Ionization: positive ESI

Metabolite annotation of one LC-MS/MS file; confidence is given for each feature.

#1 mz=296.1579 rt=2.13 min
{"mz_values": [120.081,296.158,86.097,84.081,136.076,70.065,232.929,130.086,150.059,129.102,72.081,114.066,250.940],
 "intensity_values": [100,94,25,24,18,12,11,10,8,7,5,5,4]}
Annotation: Ion C12H23N3NaO4+, likely [M+Na]+ of C12H23N3O4; structure open. This ion alone may not settle the call. Estimated probability 0.92.

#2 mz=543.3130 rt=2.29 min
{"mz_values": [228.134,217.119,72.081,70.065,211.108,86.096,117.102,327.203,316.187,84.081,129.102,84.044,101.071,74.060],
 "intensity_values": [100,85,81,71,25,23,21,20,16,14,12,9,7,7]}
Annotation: Fragment formulas: 228.134 C10H18N3O3+, 217.119 C9H17N2O4+, 211.108 C10H15N2O3+, 86.096 C5H12N+, 72.081 C4H10N+, 70.065 C4H8N+. Ion C24H43N6O8+, likely [M+H]+ of C24H42N6O8; structure open. Estimated probability 0.99.
Structure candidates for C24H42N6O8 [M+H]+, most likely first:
  CC(C)C(N)C(=O)NC(CCC(N)=O)C(=O)NC(C(=O)N1CCCC1C(=O)NC(C(=O)O)C(C)O)C(C)C (in silico): 0.10
  none of these: 0.90

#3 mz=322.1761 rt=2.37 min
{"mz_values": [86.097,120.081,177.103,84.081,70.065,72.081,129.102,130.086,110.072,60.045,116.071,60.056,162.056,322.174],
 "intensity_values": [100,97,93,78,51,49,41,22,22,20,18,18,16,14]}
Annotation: Ion C16H24N3O4+, likely [M+H]+ of C16H23N3O4; structure open. Estimated probability 0.94.

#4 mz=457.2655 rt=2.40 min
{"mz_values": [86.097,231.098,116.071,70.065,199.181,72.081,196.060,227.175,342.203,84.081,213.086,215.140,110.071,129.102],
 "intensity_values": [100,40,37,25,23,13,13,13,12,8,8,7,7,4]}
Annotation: Ion C21H37N4O7+, likely [M+H]+ of C21H36N4O7; structure open. Estimated probability 0.99.

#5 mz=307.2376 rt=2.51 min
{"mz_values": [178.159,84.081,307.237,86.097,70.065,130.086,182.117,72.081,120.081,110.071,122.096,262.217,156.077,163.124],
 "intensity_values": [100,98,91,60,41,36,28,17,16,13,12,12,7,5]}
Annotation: Fragment formulas: 178.159 C12H20N+, 86.097 C5H12N+, 84.081 C5H10N+, 70.065 C4H8N+. Ion formula C18H31N2O2+; adduct and structure open. Class: Carboxylic acids and derivatives. Estimated probability 0.98.

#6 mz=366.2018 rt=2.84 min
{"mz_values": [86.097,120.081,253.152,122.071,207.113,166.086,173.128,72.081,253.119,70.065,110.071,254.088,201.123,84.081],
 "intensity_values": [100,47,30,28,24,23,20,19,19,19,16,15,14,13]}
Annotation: Ion C18H28N3O5+, likely [M+H]+ of C18H27N3O5; structure open. Estimated probability 0.96.
Structure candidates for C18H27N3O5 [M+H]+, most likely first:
  Ile-Ser-Phe, CCC(C)C(N)C(=O)NC(CO)C(=O)NC(Cc1ccccc1)C(=O)O: 0.50
  Leu-Ser-Phe, CC(C)CC(N)C(=O)NC(CO)C(=O)NC(Cc1ccccc1)C(=O)O: 0.12
  none of these: 0.38

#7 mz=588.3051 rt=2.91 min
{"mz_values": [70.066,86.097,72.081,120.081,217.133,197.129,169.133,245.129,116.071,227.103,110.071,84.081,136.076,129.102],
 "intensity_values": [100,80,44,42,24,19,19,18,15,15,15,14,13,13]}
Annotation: Ion C29H42N5O8+, likely [M+H]+ of C29H41N5O8; structure open. Estimated probability 0.98.
Structure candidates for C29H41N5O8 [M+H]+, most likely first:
  CC(C)C(N)C(=O)N1CCCC1C(=O)NC(Cc1ccccc1)C(=O)NC(CCC(=O)O)C(=O)N1CCCC1C(=O)O (in silico): 0.21
  none of these: 0.79

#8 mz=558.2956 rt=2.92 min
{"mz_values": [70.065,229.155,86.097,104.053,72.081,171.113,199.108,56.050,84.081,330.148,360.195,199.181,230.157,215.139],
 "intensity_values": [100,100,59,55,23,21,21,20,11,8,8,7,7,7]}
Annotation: Assigned ions: 229.155 C11H21N2O3+, 171.113 C8H15N2O2+, 104.053 C4H10NS+, 86.097 C5H12N+, 72.081 C4H10N+, 70.065 C4H8N+. Ion C25H44N5O7S+, likely [M+H]+ of C25H43N5O7S; structure open. Class: Polypeptides. Estimated probability 0.97.
Structure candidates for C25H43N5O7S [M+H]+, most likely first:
  CCC(C)C(NC(=O)C1CCCN1C(=O)C(CCSC)NC(=O)C1CCCN1C(=O)C(N)C(C)O)C(=O)O (in silico): 0.18
  none of these: 0.82

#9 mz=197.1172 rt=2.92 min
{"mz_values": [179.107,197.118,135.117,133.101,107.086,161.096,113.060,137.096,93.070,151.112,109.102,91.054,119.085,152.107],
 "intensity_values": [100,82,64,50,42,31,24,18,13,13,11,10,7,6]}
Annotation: [M+H]+ of Loliolide (C11H16O3); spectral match. CC1(C)CC(O)CC2(C)OC(=O)C=C12

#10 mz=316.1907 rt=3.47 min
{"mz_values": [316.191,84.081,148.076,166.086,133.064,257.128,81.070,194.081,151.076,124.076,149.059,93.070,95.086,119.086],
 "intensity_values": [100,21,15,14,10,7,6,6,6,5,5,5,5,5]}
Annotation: Assigned ions: 148.076 C9H10NO+, 84.081 C5H10N+. Ion formula C19H26NO3+; adduct and structure open. Estimated probability 0.98.

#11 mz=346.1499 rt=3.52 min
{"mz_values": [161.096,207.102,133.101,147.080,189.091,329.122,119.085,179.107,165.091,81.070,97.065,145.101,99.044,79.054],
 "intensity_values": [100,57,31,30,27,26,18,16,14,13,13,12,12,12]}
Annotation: Ion formula C15H24NO8+; adduct and structure open. Estimated probability 0.96.

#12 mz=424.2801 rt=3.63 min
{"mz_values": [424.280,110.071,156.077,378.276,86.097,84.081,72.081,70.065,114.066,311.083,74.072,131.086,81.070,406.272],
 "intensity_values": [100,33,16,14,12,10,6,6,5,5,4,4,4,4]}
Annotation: Ion C22H38N3O5+, likely [M+H]+ of C22H37N3O5; structure open. Class: Carboxylic acids and derivatives. Estimated probability 0.88.
Structure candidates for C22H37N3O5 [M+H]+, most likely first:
  O=C(O)CCCCCCCCCCCCCCC(=O)NC(Cc1cnc[nH]1)C(=O)O (in silico): 0.17
  none of these: 0.83

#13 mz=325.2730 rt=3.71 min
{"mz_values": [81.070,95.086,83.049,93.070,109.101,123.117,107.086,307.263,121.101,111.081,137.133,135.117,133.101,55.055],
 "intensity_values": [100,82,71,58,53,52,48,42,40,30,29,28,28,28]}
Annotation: Fragment formulas: 95.086 C7H11+, 83.049 C5H7O+, 81.070 C6H9+. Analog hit: FA 18:1;O2 | [M+H-H2O]+ | delta +28.0313 | +C2H4. 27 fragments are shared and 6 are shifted. That gives C20H37O3+. Likely change: C2H4 more (chain two carbons longer, or two methyls). The formula is firmer than the structure.

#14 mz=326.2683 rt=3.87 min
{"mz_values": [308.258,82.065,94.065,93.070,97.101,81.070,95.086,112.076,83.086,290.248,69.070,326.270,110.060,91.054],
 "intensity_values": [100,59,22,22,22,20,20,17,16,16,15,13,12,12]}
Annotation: Ion formula C19H36NO3+; adduct and structure open. Estimated probability 0.99.

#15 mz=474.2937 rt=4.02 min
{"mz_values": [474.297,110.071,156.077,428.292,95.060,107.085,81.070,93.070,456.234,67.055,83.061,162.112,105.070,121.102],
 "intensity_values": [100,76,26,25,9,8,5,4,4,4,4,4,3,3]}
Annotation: Fragment formulas: 428.292 C25H38N3O3+, 156.077 C6H10N3O2+, 110.071 C5H8N3+. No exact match. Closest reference: a known compound, CC(CCC(=O)O)C1CCC2C3C(O)CC4CC(NC(Cc5cnc[nH]5)C(=O)O)CCC4(C)C3CCC12C ([M+H]+ 530.3588), shifted by -56.0626 (-C4H8). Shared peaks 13, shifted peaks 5. Formula C26H39N3O5, [M+H]+. The scaffold is a hypothesis.

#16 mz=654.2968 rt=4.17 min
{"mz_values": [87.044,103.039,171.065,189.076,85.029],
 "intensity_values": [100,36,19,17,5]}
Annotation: Assigned ions: 171.065 C8H11O4+, 103.039 C4H7O3+, 87.044 C4H7O2+. Ion formula probably C28H48NO16+. Estimated probability 0.50.

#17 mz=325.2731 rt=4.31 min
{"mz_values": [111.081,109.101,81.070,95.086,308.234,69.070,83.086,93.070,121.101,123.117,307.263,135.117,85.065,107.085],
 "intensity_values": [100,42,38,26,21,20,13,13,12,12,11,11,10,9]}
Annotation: Ion C20H37O3+, likely [M+H]+ of C20H36O3; structure open. Estimated probability 0.81.

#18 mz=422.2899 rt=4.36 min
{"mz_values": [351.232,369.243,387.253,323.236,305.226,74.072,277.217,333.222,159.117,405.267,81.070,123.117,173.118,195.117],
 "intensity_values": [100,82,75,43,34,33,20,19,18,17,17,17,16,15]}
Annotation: Ion formula C24H40NO5+; adduct and structure open. Class: Steroids and steroid derivatives. Estimated probability 1.00.

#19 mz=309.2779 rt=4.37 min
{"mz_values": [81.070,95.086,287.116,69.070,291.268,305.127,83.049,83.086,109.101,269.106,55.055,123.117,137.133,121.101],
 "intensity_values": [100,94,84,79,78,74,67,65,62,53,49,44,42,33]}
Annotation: Ion formula C20H37O2+; adduct and structure open. Estimated probability 0.91.

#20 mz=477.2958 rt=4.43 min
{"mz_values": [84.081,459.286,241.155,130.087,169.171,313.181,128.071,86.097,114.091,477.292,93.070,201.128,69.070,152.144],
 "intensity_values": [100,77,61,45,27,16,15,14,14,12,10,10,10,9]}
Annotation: Fragment formulas: 459.286 C26H39N2O5+, 84.081 C5H10N+. Ion formula C26H41N2O6+; adduct and structure open. Estimated probability 0.98.

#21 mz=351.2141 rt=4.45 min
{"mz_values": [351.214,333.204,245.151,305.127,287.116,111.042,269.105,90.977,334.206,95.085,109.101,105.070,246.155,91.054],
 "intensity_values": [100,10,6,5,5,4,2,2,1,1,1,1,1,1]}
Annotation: Ion C18H32NaO5+, likely [M+Na]+ of C18H32O5; structure open. Estimated probability 0.98.

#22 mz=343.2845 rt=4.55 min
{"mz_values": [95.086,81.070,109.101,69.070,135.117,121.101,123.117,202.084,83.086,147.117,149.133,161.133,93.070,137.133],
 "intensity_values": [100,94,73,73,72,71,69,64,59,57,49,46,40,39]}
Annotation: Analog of FA 18:1;O2; mass difference +28.0313, +C2H4. 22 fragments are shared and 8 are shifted. Ion C20H39O4+, neutral C20H38O4. The formula is firmer than the structure.

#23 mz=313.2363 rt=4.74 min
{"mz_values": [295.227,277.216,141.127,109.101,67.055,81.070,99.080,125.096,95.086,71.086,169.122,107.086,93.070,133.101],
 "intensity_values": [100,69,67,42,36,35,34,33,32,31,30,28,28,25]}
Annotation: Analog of FA 18:2;O; mass difference +15.9949, +O. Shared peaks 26, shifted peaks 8. Likely C18H32O4, observed as [M+H]+. The formula is firmer than the structure.

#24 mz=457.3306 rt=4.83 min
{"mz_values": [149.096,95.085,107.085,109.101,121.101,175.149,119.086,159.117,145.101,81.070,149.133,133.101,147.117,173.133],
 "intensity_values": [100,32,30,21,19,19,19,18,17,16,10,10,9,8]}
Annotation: Peaks explained: 149.096 C10H13O+, 107.085 C8H11+, 95.085 C7H11+. Level 3: related to the [M+H]+ ion of Methyl glycyrrhetinate, COC(=O)C1(C)CCC2(C)CCC3(C)C(=CC(=O)C4C5(C)CCC(O)C(C)(C)C5CCC43C)C2C1, with -C2H4 (-28.0313 Da). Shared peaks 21, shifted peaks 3. That gives C29H44O4 ([M+H]+). Treat the relationship as a lead only.

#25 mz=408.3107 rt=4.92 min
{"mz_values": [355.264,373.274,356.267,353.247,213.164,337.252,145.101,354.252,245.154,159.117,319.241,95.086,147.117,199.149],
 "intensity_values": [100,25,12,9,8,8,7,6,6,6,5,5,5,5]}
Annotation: Main product ions: 373.274 C24H37O3+, 355.264 C24H35O2+, 337.252 C24H33O+, 213.164 C16H21+, 159.117 C12H15+, 145.101 C11H13+. Level 3: related to the [M+NH4]+ ion of ChenoDeoxyCholic acid, CC(CCC(=O)O)C1CCC2C3C(O)CC4CC(O)CCC4(C)C3CCC12C, with -H2 (-2.0157 Da). 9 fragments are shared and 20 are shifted. Formula C24H38O4, [M+NH4]+. Likely change: two fewer hydrogens (one more ring or double bond). The scaffold is a hypothesis.

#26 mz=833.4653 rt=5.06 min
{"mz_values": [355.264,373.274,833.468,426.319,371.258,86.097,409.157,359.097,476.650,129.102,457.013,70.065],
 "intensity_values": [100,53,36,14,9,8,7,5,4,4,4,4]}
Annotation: Ion C43H70NaO14+, likely [M+Na]+ of C43H70O14; structure open. This ion alone may not settle the call. Estimated probability 0.92.

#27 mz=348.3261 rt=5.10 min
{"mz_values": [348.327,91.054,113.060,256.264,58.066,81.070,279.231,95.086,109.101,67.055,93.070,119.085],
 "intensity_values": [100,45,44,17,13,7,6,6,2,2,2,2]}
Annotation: Fragments: 256.264 C16H34NO+, 91.054 C7H7+, 81.070 C6H9+, 58.066 C3H8N+. Ion C23H42NO+, likely [M]+ of C23H42NO; structure open. Estimated probability 0.97.
Structure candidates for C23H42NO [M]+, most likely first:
  C[N+](C)(CCCCCCCCCCCCCCO)Cc1ccccc1 (in silico): 0.20
  none of these: 0.80

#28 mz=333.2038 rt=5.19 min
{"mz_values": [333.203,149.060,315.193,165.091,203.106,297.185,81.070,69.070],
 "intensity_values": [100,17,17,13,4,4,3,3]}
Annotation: Ion formula C18H30NaO4+; adduct and structure open. This ion alone may not settle the call. Estimated probability 0.93.

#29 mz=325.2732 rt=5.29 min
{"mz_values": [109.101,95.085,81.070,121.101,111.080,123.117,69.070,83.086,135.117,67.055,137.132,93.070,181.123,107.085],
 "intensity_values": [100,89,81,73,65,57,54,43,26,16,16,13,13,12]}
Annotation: Assigned ions: 109.101 C8H13+, 95.085 C7H11+. Ion formula C20H37O3+; adduct and structure open. Estimated probability 0.99.

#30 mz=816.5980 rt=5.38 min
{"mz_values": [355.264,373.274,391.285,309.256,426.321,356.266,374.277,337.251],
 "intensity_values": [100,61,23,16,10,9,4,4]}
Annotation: Unknown.

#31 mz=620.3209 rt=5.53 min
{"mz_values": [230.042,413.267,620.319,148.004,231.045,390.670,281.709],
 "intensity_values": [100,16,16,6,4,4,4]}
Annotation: Unknown.

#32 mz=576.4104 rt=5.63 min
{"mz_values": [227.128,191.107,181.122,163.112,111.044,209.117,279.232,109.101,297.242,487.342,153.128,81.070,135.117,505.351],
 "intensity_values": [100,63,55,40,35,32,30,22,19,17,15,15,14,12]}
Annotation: Ion C30H58NO9+, likely [M+NH4]+ of C30H54O9; structure open. Estimated probability 0.98.

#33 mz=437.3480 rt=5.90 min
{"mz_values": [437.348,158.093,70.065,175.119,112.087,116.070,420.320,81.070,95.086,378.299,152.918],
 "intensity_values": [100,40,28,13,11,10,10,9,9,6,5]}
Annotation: Assigned ions: 158.093 C6H12N3O2+, 70.065 C4H8N+. C24H44N4O3, [M+H]+: FA 18:2 amide of arginine or an isomer (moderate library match).
